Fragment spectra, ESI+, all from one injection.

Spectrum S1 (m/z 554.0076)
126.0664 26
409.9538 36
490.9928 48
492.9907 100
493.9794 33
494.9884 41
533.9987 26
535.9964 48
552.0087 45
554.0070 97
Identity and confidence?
Fragment formulas: 535.9964 C18H12BrFN7O7+, 492.9907 C17H11BrFN6O6+, 490.9928 C17H12BrN6O7+. Formula only (level 4): ion C18H14BrFN7O8+; adduct uncertain. RT 5.1 min.

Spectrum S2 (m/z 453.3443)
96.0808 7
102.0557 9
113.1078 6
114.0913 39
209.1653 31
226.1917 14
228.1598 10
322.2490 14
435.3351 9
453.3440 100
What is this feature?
Peaks explained: 322.2490 C18H32N3O2+, 209.1653 C12H21N2O+, 114.0913 C6H12NO+. Ion formula C24H45N4O4+; adduct and structure open. RT 5.1 min.

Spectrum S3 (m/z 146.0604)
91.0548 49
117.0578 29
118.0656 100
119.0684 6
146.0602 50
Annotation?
Assigned ions: 118.0656 C8H8N+, 91.0548 C7H7+. Ion formula C9H8NO+; adduct and structure open. RT 5.2 min.

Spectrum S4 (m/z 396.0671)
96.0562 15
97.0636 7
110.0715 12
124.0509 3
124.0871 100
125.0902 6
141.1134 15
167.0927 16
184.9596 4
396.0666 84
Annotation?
C15H19BrN5O3+; most likely C15H18BrN5O3 as [M+H]+. No structure assigned. RT 5.2 min.
Ranked candidates for C15H18BrN5O3 [M+H]+: N=c1[nH]cc(CCCNC(=O)C(Cc2ccc(O)c(Br)c2)=NO)[nH]1 (in silico), p=22%; something else, p=78%

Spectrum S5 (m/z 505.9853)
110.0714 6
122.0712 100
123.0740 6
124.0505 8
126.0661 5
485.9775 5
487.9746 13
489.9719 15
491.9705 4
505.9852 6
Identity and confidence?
The ion is best explained as C17H10BrFN7O6+. RT 6.4 min.

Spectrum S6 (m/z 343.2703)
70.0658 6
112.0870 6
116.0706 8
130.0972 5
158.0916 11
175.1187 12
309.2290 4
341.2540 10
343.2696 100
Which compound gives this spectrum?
Assigned ions: 175.1187 C6H15N4O2+, 158.0916 C6H12N3O2+, 116.0706 C5H10NO2+. C17H35N4O3+; most likely C17H34N4O3 as [M+H]+. No structure assigned. Likely class: Carboxylic acids and derivatives. RT 7.1 min.

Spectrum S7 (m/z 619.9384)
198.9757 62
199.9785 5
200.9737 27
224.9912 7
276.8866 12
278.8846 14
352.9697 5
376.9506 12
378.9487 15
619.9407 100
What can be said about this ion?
Main product ions: 224.9912 C10H10BrO+, 198.9757 C8H8BrO+. C21H25Br3N3O4+; most likely C21H24Br3N3O4 as [M+H]+. No structure assigned. Likely class: Phenol ethers. RT 7.2 min.
Ranked candidates for C21H24Br3N3O4 [M+H]+: COc1ccc(CC(=NO)C(=O)NCCc2cc(Br)c(OCCCN)c(Br)c2)cc1Br, p=47%; COc1ccc(CC(=NO)C(=O)NCCCOc2c(Br)cc(CCN)cc2Br)cc1Br, p=18%; something else, p=35%

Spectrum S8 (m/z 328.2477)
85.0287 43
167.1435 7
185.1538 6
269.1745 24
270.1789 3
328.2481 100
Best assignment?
Fragment formulas: 269.1745 C15H25O4+, 85.0287 C4H5O2+. Ion formula C18H34NO4+; adduct and structure open. Likely class: Fatty Acyls. RT 7.4 min.

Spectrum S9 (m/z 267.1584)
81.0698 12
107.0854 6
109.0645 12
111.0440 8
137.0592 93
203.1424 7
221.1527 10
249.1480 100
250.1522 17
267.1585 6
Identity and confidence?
Peaks explained: 249.1480 C15H21O3+, 137.0592 C8H9O2+, 109.0645 C7H9O+, 81.0698 C6H9+. Ion formula C15H23O4+; adduct and structure open. RT 8.0 min.

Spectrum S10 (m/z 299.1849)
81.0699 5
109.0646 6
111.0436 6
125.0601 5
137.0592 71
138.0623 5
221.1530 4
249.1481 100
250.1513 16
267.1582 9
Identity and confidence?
Fragments: 267.1582 C15H23O4+, 249.1481 C15H21O3+, 137.0592 C8H9O2+, 125.0601 C7H9O2+, 111.0436 C6H7O2+, 109.0646 C7H9O+. C16H27O5+; most likely C16H26O5 as [M+H]+. No structure assigned. RT 8.0 min.
Ranked candidates for C16H26O5 [M+H]+: 9-(2-methoxy-3,4-dimethyl-5-oxofuran-2-yl)nonanoic acid, COC1(CCCCCCCCC(=O)O)OC(=O)C(C)=C1C (in silico), p=13%; something else, p=87%

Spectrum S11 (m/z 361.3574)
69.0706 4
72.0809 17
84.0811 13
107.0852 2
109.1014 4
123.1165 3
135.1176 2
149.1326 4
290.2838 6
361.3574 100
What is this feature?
C24H45N2+; most likely C24H44N2 as [M+H]+. No structure assigned. RT 8.1 min.

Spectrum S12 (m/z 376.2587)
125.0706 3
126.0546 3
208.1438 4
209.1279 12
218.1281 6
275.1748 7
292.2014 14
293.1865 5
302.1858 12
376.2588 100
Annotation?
Fragments: 302.1858 C17H24N3O2+, 292.2014 C16H26N3O2+, 209.1279 C11H17N2O2+. Ion formula C21H34N3O3+; adduct and structure open. Likely class: Benzene and substituted derivatives. RT 8.3 min.

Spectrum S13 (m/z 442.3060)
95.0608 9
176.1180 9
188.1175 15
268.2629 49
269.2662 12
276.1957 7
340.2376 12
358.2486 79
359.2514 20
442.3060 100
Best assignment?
Fragment formulas: 358.2486 C21H32N3O2+, 340.2376 C21H30N3O+, 268.2629 C17H34NO+, 188.1175 C11H14N3+. Ion formula C26H40N3O3+; adduct and structure open. RT 8.4 min.

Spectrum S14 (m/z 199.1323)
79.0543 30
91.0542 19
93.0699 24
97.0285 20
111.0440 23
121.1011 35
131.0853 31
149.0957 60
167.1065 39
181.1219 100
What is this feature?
Fragment formulas: 181.1219 C11H17O2+, 167.1065 C10H15O2+, 149.0957 C10H13O+, 121.1011 C9H13+. Ion formula C11H19O3+; adduct and structure open. RT 8.5 min.

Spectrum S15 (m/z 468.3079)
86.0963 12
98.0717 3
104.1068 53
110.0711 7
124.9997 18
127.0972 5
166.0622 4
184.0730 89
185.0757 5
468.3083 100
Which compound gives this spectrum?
Peaks explained: 184.0730 C5H15NO4P+, 124.9997 C2H6O4P+, 104.1068 C5H14NO+. Fragments are those of a lysophosphatidylcholine. Mass fits LPC 14:0, C22H46NO7P, as [M+H]+. Branching and the place of the chain on the backbone are not determined. RT 8.6 min.

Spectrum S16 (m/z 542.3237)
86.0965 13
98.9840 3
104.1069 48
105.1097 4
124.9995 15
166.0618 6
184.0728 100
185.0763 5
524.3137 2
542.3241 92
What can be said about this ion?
Fragment formulas: 184.0728 C5H15NO4P+, 166.0618 C5H13NO3P+, 124.9995 C2H6O4P+, 104.1069 C5H14NO+, 86.0965 C5H12N+. Lipid: LPC 20:5 (C28H48NO7P, [M+H]+). RT 8.8 min.

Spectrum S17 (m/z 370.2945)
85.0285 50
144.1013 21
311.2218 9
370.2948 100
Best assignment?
Assigned ions: 311.2218 C18H31O4+, 144.1013 C7H14NO2+, 85.0285 C4H5O2+. Ion formula C21H40NO4+; adduct and structure open. RT 8.9 min.

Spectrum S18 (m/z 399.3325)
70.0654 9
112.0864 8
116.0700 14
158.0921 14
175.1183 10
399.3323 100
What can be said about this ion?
Assigned ions: 158.0921 C6H12N3O2+, 116.0700 C5H10NO2+. C21H43N4O3+; most likely C21H42N4O3 as [M+H]+. No structure assigned. RT 9.1 min.

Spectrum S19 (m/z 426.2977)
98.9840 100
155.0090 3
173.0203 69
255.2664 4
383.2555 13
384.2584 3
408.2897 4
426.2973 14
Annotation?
Peaks explained: 383.2555 C18H40O6P+, 173.0203 C3H10O6P+, 98.9840 H4O4P+. Ion formula C20H45NO6P+; adduct and structure open. Likely class: Glycerophospholipids. RT 9.2 min.

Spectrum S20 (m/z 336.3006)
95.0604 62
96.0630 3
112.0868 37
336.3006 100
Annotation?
Assigned ions: 112.0868 C5H10N3+, 95.0604 C5H7N2+. C20H38N3O+; most likely C20H37N3O as [M+H]+. No structure assigned. RT 9.2 min.

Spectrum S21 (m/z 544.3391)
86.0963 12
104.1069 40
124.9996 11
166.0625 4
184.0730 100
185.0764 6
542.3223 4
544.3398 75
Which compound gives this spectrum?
Fragment formulas: 184.0730 C5H15NO4P+, 124.9996 C2H6O4P+, 104.1069 C5H14NO+, 86.0963 C5H12N+. Level 3: LPC 20:4 | C28H50NO7P | [M+H]+. Double-bond position and branching are not determined. RT 9.3 min.

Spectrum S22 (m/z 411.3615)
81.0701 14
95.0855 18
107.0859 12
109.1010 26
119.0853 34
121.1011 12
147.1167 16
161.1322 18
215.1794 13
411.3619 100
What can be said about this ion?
Fragments: 161.1322 C12H17+, 147.1167 C11H15+, 119.0853 C9H11+, 109.1010 C8H13+, 95.0855 C7H11+, 81.0701 C6H9+. C29H47O+; most likely C29H46O as [M+H]+. No structure assigned. RT 9.4 min.

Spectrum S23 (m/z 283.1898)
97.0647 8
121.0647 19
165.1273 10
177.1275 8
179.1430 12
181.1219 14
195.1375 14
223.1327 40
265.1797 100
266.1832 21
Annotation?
Assigned ions: 265.1797 C16H25O3+, 223.1327 C13H19O3+, 195.1375 C12H19O2+, 181.1219 C11H17O2+, 179.1430 C12H19O+, 121.0647 C8H9O+. C16H27O4+; most likely C16H26O4 as [M+H]+. No structure assigned. RT 9.7 min.

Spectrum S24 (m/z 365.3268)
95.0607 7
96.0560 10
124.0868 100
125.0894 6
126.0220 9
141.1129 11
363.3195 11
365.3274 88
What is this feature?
C21H41N4O+; most likely C21H40N4O as [M+H]+. No structure assigned. RT 9.8 min.
Ranked candidates for C21H40N4O [M+H]+: CCCCCCCCCCCCCCC(=O)NCCCc1cnc(N)[nH]1 (in silico), p=17%; something else, p=83%

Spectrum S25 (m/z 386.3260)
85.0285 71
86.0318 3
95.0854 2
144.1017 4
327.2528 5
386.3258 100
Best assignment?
Fragments are those of a acylcarnitine. Mass fits CAR 15:0, C22H43NO4, as [M+H]+. RT 10.5 min.

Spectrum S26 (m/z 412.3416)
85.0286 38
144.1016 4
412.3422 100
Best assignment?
Assigned ions: 144.1016 C7H14NO2+, 85.0286 C4H5O2+. Ion formula C24H46NO4+; adduct and structure open. Likely class: Fatty Acyls. RT 11.1 min.

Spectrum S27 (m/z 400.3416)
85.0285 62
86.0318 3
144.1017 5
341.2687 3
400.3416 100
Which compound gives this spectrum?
Main product ions: 144.1017 C7H14NO2+, 85.0285 C4H5O2+. Fragments are those of a acylcarnitine. Mass fits CAR 16:0, C23H45NO4, as [M+H]+. RT 11.8 min.

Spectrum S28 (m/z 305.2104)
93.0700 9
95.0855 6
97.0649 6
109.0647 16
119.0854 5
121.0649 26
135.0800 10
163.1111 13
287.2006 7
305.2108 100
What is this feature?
Fragment formulas: 121.0649 C8H9O+, 109.0647 C7H9O+. Ion formula C19H29O3+; adduct and structure open. RT 12.1 min.

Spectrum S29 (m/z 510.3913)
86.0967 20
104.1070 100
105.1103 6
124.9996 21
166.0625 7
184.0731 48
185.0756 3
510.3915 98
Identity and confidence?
Diagnostic: 184.0731 phosphocholine head group, 104.1070 choline. Lipid LPC O-18:0 (C26H56NO6P, [M+H]+), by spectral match. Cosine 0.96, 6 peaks. RT 12.3 min.

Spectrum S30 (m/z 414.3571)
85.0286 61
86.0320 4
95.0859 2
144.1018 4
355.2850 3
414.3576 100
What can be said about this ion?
Fragment formulas: 144.1018 C7H14NO2+, 85.0286 C4H5O2+. Level 3: CAR 17:0 | C24H47NO4 | [M+H]+. RT 12.3 min.

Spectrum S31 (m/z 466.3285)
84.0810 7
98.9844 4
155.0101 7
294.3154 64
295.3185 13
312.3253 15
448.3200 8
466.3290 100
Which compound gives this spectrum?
Peaks explained: 312.3253 C20H42NO+, 294.3154 C20H40N+, 84.0810 C5H10N+. C23H49NO6P+; most likely C23H48NO6P as [M+H]+. No structure assigned. Likely class: Glycerophospholipids. RT 12.4 min.
Ranked candidates for C23H48NO6P [M+H]+: CCCCCCCCC=CCCCCCCCCNCCOP(=O)(O)OCC(O)CO (in silico), p=9%; something else, p=91%

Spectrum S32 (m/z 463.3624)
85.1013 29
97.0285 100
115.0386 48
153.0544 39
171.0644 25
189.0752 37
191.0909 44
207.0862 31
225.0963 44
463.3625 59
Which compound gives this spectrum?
Assigned ions: 115.0386 C5H7O3+, 97.0285 C5H5O2+. Ion formula C25H51O7+; adduct and structure open. RT 12.6 min.

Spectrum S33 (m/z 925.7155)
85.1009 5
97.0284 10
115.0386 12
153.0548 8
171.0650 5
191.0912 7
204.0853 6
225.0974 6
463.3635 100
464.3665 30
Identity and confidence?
Peaks explained: 463.3635 C25H51O7+, 115.0386 C5H7O3+, 97.0284 C5H5O2+. Ion formula C50H101O14+; adduct and structure open. RT 12.6 min.

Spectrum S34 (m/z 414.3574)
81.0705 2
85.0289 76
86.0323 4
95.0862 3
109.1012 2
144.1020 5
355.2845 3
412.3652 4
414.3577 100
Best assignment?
Main product ions: 144.1020 C7H14NO2+, 85.0289 C4H5O2+. Level 3: CAR 17:0 | C24H47NO4 | [M+H]+. RT 12.7 min.

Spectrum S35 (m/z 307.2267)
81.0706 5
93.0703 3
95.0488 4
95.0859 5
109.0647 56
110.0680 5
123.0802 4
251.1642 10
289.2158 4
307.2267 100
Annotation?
Main product ions: 251.1642 C15H23O3+, 109.0647 C7H9O+, 95.0859 C7H11+. Ion formula C19H31O3+; adduct and structure open. RT 12.8 min.

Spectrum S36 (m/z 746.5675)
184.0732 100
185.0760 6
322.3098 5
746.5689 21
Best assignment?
Assigned ions: 322.3098 C21H40NO+, 184.0732 C5H15NO4P+. C41H81NO8P+; most likely C41H80NO8P as [M+H]+. No structure assigned. Likely class: Glycerophospholipids. RT 13.3 min.

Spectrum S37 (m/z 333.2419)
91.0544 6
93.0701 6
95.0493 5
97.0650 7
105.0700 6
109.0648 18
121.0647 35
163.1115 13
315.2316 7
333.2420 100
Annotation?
C21H33O3+; most likely C21H32O3 as [M+H]+. No structure assigned. RT 13.5 min.

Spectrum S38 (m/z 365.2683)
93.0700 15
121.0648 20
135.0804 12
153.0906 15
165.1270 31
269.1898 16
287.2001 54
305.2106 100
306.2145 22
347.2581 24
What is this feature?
Assigned ions: 347.2581 C22H35O3+, 305.2106 C19H29O3+, 287.2001 C19H27O2+, 165.1270 C11H17O+. Ion formula C22H37O4+; adduct and structure open. RT 13.5 min.

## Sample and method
Source: Pseudoceratina (sponge)
Study design: Marine sponges of many genera from several tropical locations were profiled by LC-MS/MS to study bromotyrosine alkaloids and their link to the microbiome. The design is observational, comparing sponge genera, with technical replicate injections per specimen.
Preparation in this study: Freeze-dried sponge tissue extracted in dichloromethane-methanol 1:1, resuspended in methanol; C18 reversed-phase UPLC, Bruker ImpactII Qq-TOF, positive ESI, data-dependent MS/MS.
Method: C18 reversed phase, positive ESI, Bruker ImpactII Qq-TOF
Material: frozen sponge tissue
Extract: dichloromethane-methanol (1:1)
Study: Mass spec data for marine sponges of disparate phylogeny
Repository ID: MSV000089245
